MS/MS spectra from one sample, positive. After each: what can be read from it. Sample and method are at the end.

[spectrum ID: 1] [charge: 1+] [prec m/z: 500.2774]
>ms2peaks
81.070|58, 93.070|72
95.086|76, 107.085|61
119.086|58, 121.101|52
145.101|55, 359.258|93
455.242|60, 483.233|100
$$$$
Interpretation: Level 3: LPE 20:5 | C25H42NO7P | [M+H]+. The chain is known only by its carbons and double bonds. Retention 9.8 min.
Peaks: 81.070: C6H9+; 93.070: C7H9+; 95.086: C7H11+; 107.085: C8H11+; 119.086: C9H11+; 145.101: C11H13+; 359.258: C23H35O3+; 455.242: C23H38NO6P+•

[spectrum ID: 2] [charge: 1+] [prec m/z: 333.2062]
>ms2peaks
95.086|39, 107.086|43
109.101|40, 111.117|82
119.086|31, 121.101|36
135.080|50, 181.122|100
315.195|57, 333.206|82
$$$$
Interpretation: The ion is C20H29O4+. Retention 9.8 min.
Peaks: 95.086: C7H11+; 107.086: C8H11+; 109.101: C8H13+; 111.117: C8H15+; 119.086: C9H11+; 135.080: C9H11O+; 181.122: C11H17O2+; 315.195: C20H27O3+; 333.206: precursor

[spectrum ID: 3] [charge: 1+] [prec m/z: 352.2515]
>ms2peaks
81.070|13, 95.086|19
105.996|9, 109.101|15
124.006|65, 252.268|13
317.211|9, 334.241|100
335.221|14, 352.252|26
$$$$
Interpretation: Ion C17H38NO4S+, likely [M+H]+ of C17H37NO4S; structure open. Retention 9.8 min.
Peaks: 81.070: C6H9+; 95.086: C7H11+; 105.996: C2H4NO2S+; 109.101: C8H13+; 124.006: C2H6NO3S+; 252.268: C17H34N+; 334.241: C17H36NO3S+; 352.252: precursor

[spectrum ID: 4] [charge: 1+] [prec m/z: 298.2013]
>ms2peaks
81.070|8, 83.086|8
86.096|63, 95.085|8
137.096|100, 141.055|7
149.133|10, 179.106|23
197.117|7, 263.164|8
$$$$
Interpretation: The ion is C16H28NO4+. Retention 9.8 min.
Peaks: 81.070: C6H9+; 83.086: C6H11+; 95.085: C7H11+; 137.096: C9H13O+; 141.055: C7H9O3+; 149.133: C11H17+; 179.106: C11H15O2+; 197.117: C11H17O3+; 263.164: C16H23O3+

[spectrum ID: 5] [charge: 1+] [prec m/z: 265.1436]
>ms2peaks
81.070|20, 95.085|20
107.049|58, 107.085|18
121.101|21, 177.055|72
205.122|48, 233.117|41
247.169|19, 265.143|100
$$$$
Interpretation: The ion is C15H21O4+. Retention 9.8 min.
Peaks: 81.070: C6H9+; 95.085: C7H11+; 107.049: C7H7O+; 107.085: C8H11+; 177.055: C10H9O3+; 205.122: C13H17O2+; 233.117: C14H17O3+; 265.143: precursor

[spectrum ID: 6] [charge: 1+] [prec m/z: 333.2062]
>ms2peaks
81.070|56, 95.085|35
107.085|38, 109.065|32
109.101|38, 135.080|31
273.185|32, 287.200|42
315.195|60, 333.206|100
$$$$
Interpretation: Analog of 3,8,12,16-tetramethyl-7,18-dioxatricyclo[13.3.0.06,8]octadeca-2,11,15-trien-17-one (CC1=CCCC2(C)OC2CCC(C)=CC2OC(=O)C(C)=C2CC1); mass difference +15.9949, +O. 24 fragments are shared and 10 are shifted. Formula C20H28O4, [M+H]+. The link is tentative. Retention 9.9 min.
Peaks: 81.070: C6H9+; 95.085: C7H11+; 107.085: C8H11+; 109.065: C7H9O+; 109.101: C8H13+; 135.080: C9H11O+; 273.185: C18H25O2+; 287.200: C19H27O2+; 315.195: C20H27O3+; 333.206: precursor

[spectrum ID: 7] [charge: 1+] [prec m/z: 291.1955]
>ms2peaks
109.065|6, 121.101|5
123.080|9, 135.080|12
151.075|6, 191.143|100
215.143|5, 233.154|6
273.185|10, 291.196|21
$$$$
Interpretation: The ion is C18H27O3+. Retention 9.9 min.
Peaks: 109.065: C7H9O+; 123.080: C8H11O+; 135.080: C9H11O+; 151.075: C9H11O2+; 191.143: C13H19O+; 215.143: C15H19O+; 233.154: C15H21O2+; 273.185: C18H25O2+; 291.196: precursor

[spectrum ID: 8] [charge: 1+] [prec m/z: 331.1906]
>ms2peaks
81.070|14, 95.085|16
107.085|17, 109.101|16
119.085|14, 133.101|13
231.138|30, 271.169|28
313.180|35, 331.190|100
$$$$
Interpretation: Formula only (level 4): ion C20H27O4+; adduct uncertain. Retention 9.9 min.
Peaks: 81.070: C6H9+; 95.085: C7H11+; 107.085: C8H11+; 109.101: C8H13+; 119.085: C9H11+; 231.138: C15H19O2+; 271.169: C18H23O2+; 313.180: C20H25O3+; 331.190: precursor

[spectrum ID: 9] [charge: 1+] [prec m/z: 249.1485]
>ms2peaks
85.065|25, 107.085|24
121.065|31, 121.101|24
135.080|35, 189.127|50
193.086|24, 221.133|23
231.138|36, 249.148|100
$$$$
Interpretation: The ion is C15H21O3+. Class: Prenol lipids. Retention 9.9 min.
Peaks: 85.065: C5H9O+; 107.085: C8H11+; 121.065: C8H9O+; 135.080: C9H11O+; 189.127: C13H17O+; 193.086: C11H13O3+; 231.138: C15H19O2+; 249.148: precursor

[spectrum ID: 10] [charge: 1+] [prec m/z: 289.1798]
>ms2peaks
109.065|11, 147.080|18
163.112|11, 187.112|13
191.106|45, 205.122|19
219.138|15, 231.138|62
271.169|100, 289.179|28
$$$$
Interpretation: The ion is C18H25O3+. Retention 9.9 min.
Peaks: 109.065: C7H9O+; 147.080: C10H11O+; 163.112: C11H15O+; 187.112: C13H15O+; 191.106: C12H15O2+; 205.122: C13H17O2+; 219.138: C14H19O2+; 231.138: C15H19O2+; 271.169: C18H23O2+; 289.179: precursor
Candidates for C18H24O3 [M+H]+, with the chance of each: 7% CC(=O)C=CC=C(C)C=CC1=C(C)C(=O)C(O)CC1(C)C; 4% CC(C=CC1(O)C(C)=C(C2CC2)C(=O)CC1(C)C)=CC=O; 89% other

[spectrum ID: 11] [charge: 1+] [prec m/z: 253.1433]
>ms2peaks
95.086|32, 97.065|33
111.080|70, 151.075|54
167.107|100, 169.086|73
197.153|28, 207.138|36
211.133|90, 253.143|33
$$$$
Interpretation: The ion is C14H21O4+. Retention 10.0 min.
Peaks: 95.086: C7H11+; 97.065: C6H9O+; 111.080: C7H11O+; 151.075: C9H11O2+; 167.107: C10H15O2+; 169.086: C9H13O3+; 197.153: C12H21O2+; 207.138: C13H19O2+; 211.133: C12H19O3+; 253.143: precursor

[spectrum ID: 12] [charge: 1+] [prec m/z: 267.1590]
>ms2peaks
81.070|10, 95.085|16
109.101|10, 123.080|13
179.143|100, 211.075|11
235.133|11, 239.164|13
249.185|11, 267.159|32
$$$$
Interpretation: The ion is C15H23O4+. Retention 10.0 min.
Peaks: 81.070: C6H9+; 95.085: C7H11+; 109.101: C8H13+; 123.080: C8H11O+; 179.143: C12H19O+; 235.133: C14H19O3+; 239.164: C14H23O3+; 267.159: precursor

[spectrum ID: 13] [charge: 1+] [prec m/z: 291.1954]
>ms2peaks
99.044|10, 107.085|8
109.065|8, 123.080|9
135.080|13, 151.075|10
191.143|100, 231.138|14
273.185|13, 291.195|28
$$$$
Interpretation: The ion is C18H27O3+. Retention 10.0 min.
Peaks: 99.044: C5H7O2+; 107.085: C8H11+; 109.065: C7H9O+; 123.080: C8H11O+; 135.080: C9H11O+; 151.075: C9H11O2+; 191.143: C13H19O+; 231.138: C15H19O2+; 273.185: C18H25O2+; 291.195: precursor

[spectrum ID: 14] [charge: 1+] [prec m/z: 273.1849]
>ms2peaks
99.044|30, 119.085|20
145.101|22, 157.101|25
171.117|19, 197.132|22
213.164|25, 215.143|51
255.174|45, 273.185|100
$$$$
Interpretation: The ion is C18H25O2+. Retention 10.0 min.
Peaks: 99.044: C5H7O2+; 119.085: C9H11+; 145.101: C11H13+; 157.101: C12H13+; 171.117: C13H15+; 197.132: C15H17+; 213.164: C16H21+; 215.143: C15H19O+; 255.174: C18H23O+; 273.185: precursor

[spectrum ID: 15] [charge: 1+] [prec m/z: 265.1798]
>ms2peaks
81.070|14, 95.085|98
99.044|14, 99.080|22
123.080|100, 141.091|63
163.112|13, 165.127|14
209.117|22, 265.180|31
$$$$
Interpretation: The ion is C16H25O3+. Retention 10.0 min.
Peaks: 81.070: C6H9+; 95.085: C7H11+; 99.044: C5H7O2+; 99.080: C6H11O+; 123.080: C8H11O+; 141.091: C8H13O2+; 163.112: C11H15O+; 165.127: C11H17O+; 209.117: C12H17O3+; 265.180: precursor

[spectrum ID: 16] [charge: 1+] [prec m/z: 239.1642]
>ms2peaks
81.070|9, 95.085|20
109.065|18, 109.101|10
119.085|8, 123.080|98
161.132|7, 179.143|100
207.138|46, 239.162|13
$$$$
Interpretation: Ion C14H23O3+, likely [M+H]+ of C14H22O3; structure open. Retention 10.0 min.
Peaks: 81.070: C6H9+; 95.085: C7H11+; 109.065: C7H9O+; 109.101: C8H13+; 119.085: C9H11+; 123.080: C8H11O+; 161.132: C12H17+; 179.143: C12H19O+; 207.138: C13H19O2+; 239.162: precursor

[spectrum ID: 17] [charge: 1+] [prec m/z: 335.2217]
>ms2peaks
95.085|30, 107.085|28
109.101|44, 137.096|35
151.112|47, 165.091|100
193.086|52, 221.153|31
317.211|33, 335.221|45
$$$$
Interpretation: The ion is C20H31O4+. Retention 10.0 min.
Peaks: 95.085: C7H11+; 107.085: C8H11+; 109.101: C8H13+; 137.096: C9H13O+; 151.112: C10H15O+; 165.091: C10H13O2+; 193.086: C11H13O3+; 221.153: C14H21O2+; 317.211: C20H29O3+; 335.221: precursor

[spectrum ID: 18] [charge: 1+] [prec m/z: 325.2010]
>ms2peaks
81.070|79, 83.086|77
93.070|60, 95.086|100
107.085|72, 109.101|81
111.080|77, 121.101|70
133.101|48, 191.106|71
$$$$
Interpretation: The ion is C18H29O5+. Retention 10.1 min.
Peaks: 81.070: C6H9+; 83.086: C6H11+; 93.070: C7H9+; 95.086: C7H11+; 107.085: C8H11+; 109.101: C8H13+; 111.080: C7H11O+; 191.106: C12H15O2+

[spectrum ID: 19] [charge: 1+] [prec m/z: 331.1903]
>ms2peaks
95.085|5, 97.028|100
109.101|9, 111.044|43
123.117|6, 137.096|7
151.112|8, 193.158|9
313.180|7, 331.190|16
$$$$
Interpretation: The ion is C20H27O4+. Retention 10.1 min.
Peaks: 95.085: C7H11+; 97.028: C5H5O2+; 109.101: C8H13+; 111.044: C6H7O2+; 123.117: C9H15+; 137.096: C9H13O+; 151.112: C10H15O+; 193.158: C13H21O+; 313.180: C20H25O3+; 331.190: precursor

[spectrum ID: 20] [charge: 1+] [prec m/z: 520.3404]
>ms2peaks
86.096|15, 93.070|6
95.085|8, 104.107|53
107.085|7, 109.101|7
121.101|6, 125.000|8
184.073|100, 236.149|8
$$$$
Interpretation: LPC 18:2, C26H50NO7P, [M+H]+; lysophosphatidylcholine by its class-specific fragments. Double-bond position and branching are not determined. Retention 10.1 min.
Peaks: 86.096: C5H12N+; 93.070: C7H9+; 95.085: C7H11+; 104.107: C5H14NO+; 107.085: C8H11+; 109.101: C8H13+; 125.000: C2H6O4P+; 184.073: C5H15NO4P+

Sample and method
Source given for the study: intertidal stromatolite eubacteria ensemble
Acquired on: Q Exactive
Preparation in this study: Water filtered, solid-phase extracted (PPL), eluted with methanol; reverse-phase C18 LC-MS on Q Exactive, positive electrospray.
Material: pool water (dissolved organic matter)
Site: S8
Method: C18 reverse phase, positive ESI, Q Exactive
Setting: stromatolite barrage pool
Data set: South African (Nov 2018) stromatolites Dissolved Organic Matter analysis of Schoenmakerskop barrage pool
